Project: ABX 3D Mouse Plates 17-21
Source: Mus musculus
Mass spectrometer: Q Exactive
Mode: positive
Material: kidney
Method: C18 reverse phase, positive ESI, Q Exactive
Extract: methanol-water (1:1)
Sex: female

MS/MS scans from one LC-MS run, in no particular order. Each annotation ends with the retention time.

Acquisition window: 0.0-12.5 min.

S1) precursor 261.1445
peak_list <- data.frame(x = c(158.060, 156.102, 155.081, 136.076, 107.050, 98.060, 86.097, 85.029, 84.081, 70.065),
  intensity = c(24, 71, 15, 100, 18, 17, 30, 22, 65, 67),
  label = c("C10H8NO+", "C8H14NO2+", "C7H11N2O2+", "C8H10NO+", "C7H7O+", "C5H8NO+", "C5H12N+", "C4H5O2+", "C5H10N+", "C4H8N+"))
Interpretation: Ion C11H21N2O5+, likely [M+H]+ of C11H20N2O5; structure open. Likely class: Carboxylic acids and derivatives. Confidence 0.95. Eluted at 0.6 min.

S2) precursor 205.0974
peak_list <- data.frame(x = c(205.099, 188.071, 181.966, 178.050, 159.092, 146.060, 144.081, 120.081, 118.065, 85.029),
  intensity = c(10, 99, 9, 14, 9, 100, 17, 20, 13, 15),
  label = c("C11H13N2O2+ (precursor)", "C11H10NO2+ (NH3 lost)", NA, NA, "C10H11N2+ (CH2O2 lost)", "C9H8NO+ (C2H5NO lost)", "C10H10N+ (CH3NO2 lost)", NA, "C8H8N+ (C3H5NO2 lost)", NA))
Interpretation: Tentative: Tryptophan (C11H12N2O2, [M+H]+), NC(Cc1c[nH]c2ccccc12)C(=O)O, or a close isomer. Alternative with the same formula: O=C(O)CNCc1c[nH]c2ccccc12. Belongs to Organoheterocyclic compounds / Indoles and derivatives. Eluted at 0.8 min.

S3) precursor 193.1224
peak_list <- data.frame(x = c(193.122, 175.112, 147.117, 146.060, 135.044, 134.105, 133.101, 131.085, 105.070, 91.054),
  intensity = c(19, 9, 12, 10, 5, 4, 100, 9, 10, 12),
  label = c("C12H17O2+ (precursor)", "C12H15O+ (H2O lost)", "C11H15+ (CH2O2 lost)", NA, "C8H7O2+ (C4H10 lost)", NA, "C10H13+ (C2H4O2 lost)", "C10H11+ (C2H6O2 lost)", "C8H9+ (C4H8O2 lost)", "C7H7+"))
Interpretation: Ion formula C12H17O2+; adduct and structure open. Confidence 1.00. Eluted at 2.5 min.
Candidates for C12H16O2 [M+H]+, with the chance of each: CC(=O)OC1CC2CC1C1CC=CC21 (0.22) | C=C(C)C1C=CC2(C)OC(=O)CC2C1 (0.06) | other (0.72)

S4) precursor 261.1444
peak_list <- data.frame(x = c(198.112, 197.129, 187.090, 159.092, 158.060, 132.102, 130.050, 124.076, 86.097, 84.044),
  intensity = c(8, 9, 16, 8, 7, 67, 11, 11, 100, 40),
  label = c("C10H16NO3+ (CH5NO2 lost)", NA, NA, NA, NA, "C6H14NO2+", "C5H8NO3+", NA, "C5H12N+", "C4H6NO+"))
Interpretation: Formula C11H20N2O5, ion [M+H]+. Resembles gamma-Glutamylleucine (N(C(=O)CCC(N)C(=O)O)C(CC(C)C)C(=O)O) but not peak for peak; possibly an isomer. Compound class: Organic acids and derivatives / Carboxylic acids and derivatives. Eluted at 1.1 min.

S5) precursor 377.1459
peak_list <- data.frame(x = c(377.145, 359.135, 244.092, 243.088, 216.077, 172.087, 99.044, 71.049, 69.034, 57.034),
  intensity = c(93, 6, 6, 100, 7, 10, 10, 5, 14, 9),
  label = c("C17H21N4O6+ (precursor)", "C17H19N4O5+ (H2O lost)", NA, "C12H11N4O2+", "C11H10N3O2+", "C10H10N3+", "C5H7O2+", "C4H7O+", "C4H5O+", "C3H5O+"))
Interpretation: Riboflavin, C17H20N4O6, [M+H]+, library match (level 2). SMILES Cc1cc2nc3c(O)nc(=O)nc-3n(CC(O)C(O)C(O)CO)c2cc1C. (Organoheterocyclic compounds / Pteridines and derivatives). Eluted at 2.5 min.

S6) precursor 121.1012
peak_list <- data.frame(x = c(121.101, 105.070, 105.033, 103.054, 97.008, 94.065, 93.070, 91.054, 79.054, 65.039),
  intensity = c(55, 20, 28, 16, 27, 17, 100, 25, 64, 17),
  label = c("C9H13+ (precursor)", "C8H9+ (CH4 lost)", NA, NA, NA, NA, "C7H9+ (C2H4 lost)", "C7H7+ (C2H6 lost)", "C6H7+ (C3H6 lost)", "C5H5+ (C4H8 lost)"))
Interpretation: Ion formula C9H13+; adduct and structure open. Confidence 1.00. Eluted at 2.6 min.
Candidates for C9H14O [M+H-H2O]+, with the chance of each: cyclonona-2,6-dien-1-ol, OC1C=CCCC=CCC1 (0.04) | nona-1,5,7-trien-4-ol, C=CCC(O)C=CC=CC (0.04) | nona-3,5,7-trien-2-ol, CC=CC=CC=CC(C)O (0.04) | 2-methylocta-3,5,7-trien-2-ol, C=CC=CC=CC(C)(C)O (0.03) | other (0.85)

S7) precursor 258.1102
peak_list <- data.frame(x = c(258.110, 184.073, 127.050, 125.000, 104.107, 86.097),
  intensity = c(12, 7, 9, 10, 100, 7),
  label = c("C8H21NO6P+ (precursor)", "C5H15NO4P+ (C3H6O2 lost)", NA, "C2H6O4P+", "C5H14NO+", "C5H12N+"))
Interpretation: C8H21NO6P, seen as [M]+. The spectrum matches Glycero-3-phosphocholine, C[N+](C)(C)CCOP(=O)(O)OCC(O)CO (MSI level 2). Class: Lipids and lipid-like molecules / Glycerophospholipids. Eluted at 0.3 min.

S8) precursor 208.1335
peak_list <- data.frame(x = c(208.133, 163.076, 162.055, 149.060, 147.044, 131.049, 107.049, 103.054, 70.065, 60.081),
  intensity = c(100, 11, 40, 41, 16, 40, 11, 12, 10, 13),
  label = c("C12H18NO2+ (precursor)", "C10H11O2+ (C2H7N lost)", NA, "C9H9O2+ (C3H9N lost)", NA, "C9H7O+ (C3H11NO lost)", "C7H7O+", "C8H7+", "C4H8N+", "C3H10N+"))
Interpretation: Ion formula C12H18NO2+; adduct and structure open. Confidence 0.99. Eluted at 0.6 min.

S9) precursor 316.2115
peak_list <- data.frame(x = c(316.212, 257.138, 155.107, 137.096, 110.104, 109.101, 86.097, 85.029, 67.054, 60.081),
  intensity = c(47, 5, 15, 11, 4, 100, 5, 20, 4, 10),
  label = c("C16H30NO5+ (precursor)", "C13H21O5+ (C3H9N lost)", "C9H15O2+", "C9H13O+", NA, "C8H13+", "C5H12N+", "C4H5O2+", "C5H7+", "C3H10N+"))
Interpretation: Ion formula C16H30NO5+; adduct and structure open. Likely class: Fatty Acyls. Confidence 1.00. Eluted at 2.6 min.

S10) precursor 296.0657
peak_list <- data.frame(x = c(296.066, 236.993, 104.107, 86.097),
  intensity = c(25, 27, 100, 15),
  label = c("C8H20KNO6P+ (precursor)", "C5H11KO6P+ (C3H9N lost)", "C5H14NO+ choline", "C5H12N+"))
Interpretation: Best structure, with high confidence: Glycero-3-phosphocholine, C[N+](C)(C)CCOP(=O)([O-])OCC(O)CO (C8H20NO6P, [M+K]+). Likely class: Glycerophospholipids. Confidence 0.95. Eluted at 0.3 min.
Candidates for C8H20NO6P [M+K]+, with the chance of each: Glycero-3-phosphocholine, C[N+](C)(C)CCOP(=O)([O-])OCC(O)CO (0.95) | other (0.05)

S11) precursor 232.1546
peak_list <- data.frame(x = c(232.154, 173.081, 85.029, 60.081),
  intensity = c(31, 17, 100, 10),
  label = c("C11H22NO4+ (precursor)", "C8H13O4+ (C3H9N lost)", "C4H5O2+", "C3H10N+"))
Interpretation: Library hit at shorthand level: CAR 4:0 | C11H22NO4 | [M]+. Belongs to acylcarnitine. Eluted at 0.6 min.

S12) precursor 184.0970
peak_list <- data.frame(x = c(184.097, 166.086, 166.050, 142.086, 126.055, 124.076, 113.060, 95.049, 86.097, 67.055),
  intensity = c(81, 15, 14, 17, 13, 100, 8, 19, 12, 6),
  label = c("C9H14NO3+ (precursor)", "C9H12NO2+ (H2O lost)", NA, "C7H12NO2+ (C2H2O lost)", "C6H8NO2+ (C3H6O lost)", "C7H10NO+ (C2H4O2 lost)", "C6H9O2+ (C3H5NO lost)", "C6H7O+ (C3H7NO2 lost)", "C5H12N+ (C4H2O3 lost)", "C5H7+"))
Interpretation: Ion formula C9H14NO3+; adduct and structure open. Confidence 1.00. Eluted at 0.5 min.

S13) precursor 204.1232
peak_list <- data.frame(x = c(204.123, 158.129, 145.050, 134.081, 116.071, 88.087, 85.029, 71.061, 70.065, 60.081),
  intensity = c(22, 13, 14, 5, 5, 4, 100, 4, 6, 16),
  label = c("C9H18NO4+ (precursor)", NA, "C6H9O4+ (C3H9N lost)", "C5H12NO3+ (C4H6O lost)", "C5H10NO2+ (C4H8O2 lost)", NA, "C4H5O2+", NA, "C4H8N+", "C3H10N+"))
Interpretation: Ion formula C9H18NO4+; adduct and structure open. Confidence 1.00. Eluted at 0.3 min.

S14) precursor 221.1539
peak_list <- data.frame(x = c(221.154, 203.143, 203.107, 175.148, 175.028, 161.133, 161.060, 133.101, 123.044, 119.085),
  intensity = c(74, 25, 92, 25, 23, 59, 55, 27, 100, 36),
  label = c("C14H21O2+ (precursor)", "C14H19O+ (H2O lost)", NA, "C13H19+ (CH2O2 lost)", NA, "C12H17+ (C2H4O2 lost)", NA, "C10H13+ (C4H8O2 lost)", "C7H7O2+ (C7H14 lost)", "C9H11+"))
Interpretation: Ion formula C14H21O2+; adduct and structure open. Confidence 0.97. Eluted at 3.2 min.

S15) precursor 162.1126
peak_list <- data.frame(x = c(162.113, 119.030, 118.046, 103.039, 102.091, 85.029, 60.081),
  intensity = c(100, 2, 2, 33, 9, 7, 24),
  label = c("C7H16NO3+ (precursor)", NA, NA, "C4H7O3+ (C3H9N lost)", "C5H12NO+ (C2H4O2 lost)", "C4H5O2+ (C3H11NO lost)", "C3H10N+"))
Interpretation: Ion formula C7H16NO3+; adduct and structure open. Confidence 1.00. Eluted at 0.3 min.

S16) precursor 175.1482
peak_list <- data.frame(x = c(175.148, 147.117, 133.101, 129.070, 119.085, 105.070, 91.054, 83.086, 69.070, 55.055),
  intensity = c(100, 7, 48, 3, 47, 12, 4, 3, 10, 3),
  label = c("C13H19+ (precursor)", "C11H15+ (C2H4 lost)", "C10H13+ (C3H6 lost)", NA, "C9H11+ (C4H8 lost)", "C8H9+ (C5H10 lost)", "C7H7+ (C6H12 lost)", "C6H11+ (C7H8 lost)", "C5H9+", "C4H7+"))
Interpretation: Ion formula C13H19+; adduct and structure open. Confidence 1.00. Eluted at 3.1 min.
Candidates for C13H20O [M+H-H2O]+, with the chance of each: 2,5,5-trimethyl-1,3,6,7-tetrahydronaphthalen-2-ol, CC1(O)CC=C2C(=CCCC2(C)C)C1 (0.12) | CC1=CC2=CC(O)CC(C)(C)C2CC1 (in silico) (0.03) | other (0.85)

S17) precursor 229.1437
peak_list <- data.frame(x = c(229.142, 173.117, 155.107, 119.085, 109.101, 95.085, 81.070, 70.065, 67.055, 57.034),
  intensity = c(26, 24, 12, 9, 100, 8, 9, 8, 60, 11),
  label = c("C12H21O4+ (precursor)", "C9H17O3+ (C3H4O lost)", "C9H15O2+ (C3H6O2 lost)", "C9H11+", "C8H13+", "C7H11+", "C6H9+", NA, "C5H7+", "C3H5O+"))
Interpretation: Ion C12H21O4+, likely [M+H]+ of C12H20O4; structure open. Confidence 0.95. Eluted at 3.2 min.

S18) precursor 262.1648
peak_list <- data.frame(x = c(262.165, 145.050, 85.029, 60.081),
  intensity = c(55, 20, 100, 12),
  label = c("C12H24NO5+ (precursor)", "C6H9O4+", "C4H5O2+", "C3H10N+"))
Interpretation: Lipid: CAR 5:0;O (C12H23NO5, [M+H]+). Eluted at 0.4 min.

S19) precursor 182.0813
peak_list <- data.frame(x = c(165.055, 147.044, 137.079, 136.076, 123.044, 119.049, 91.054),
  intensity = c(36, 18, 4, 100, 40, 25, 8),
  label = c("C9H9O3+ (NH3 lost)", "C9H7O2+ (H2O + NH3 lost)", NA, "C8H10NO+ (CH2O2 lost)", "C7H7O2+ (C2H5NO lost)", "C8H7O+ (CH5NO2 lost)", "C7H7+ (C2H5NO3 lost)"))
Interpretation: C9H11NO3, seen as [M+H]+. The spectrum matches Tyrosine, NC(Cc1ccc(O)cc1)C(=O)O (MSI level 2). Compound class: Organic acids and derivatives > Carboxylic acids and derivatives. Eluted at 0.3 min.

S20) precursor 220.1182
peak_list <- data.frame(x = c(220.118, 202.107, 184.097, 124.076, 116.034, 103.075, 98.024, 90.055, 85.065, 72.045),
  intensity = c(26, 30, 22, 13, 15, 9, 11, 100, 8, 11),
  label = c("C9H18NO5+ (precursor)", "C9H16NO4+ (H2O lost)", "C9H14NO3+ (2 H2O lost)", "C7H10NO+ (C2H8O4 lost)", "C4H6NO3+", "C5H11O2+", "C4H4NO2+", "C3H8NO2+", "C5H9O+", "C3H6NO+"))
Interpretation: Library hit: pantothenic acid; C9H17NO5; [M+H]+; CC(C)(CO)C(O)C(=O)NCCC(=O)O. Regioisomers cannot be ruled out by MS2. Class: Organooxygen compounds. Eluted at 0.5 min.
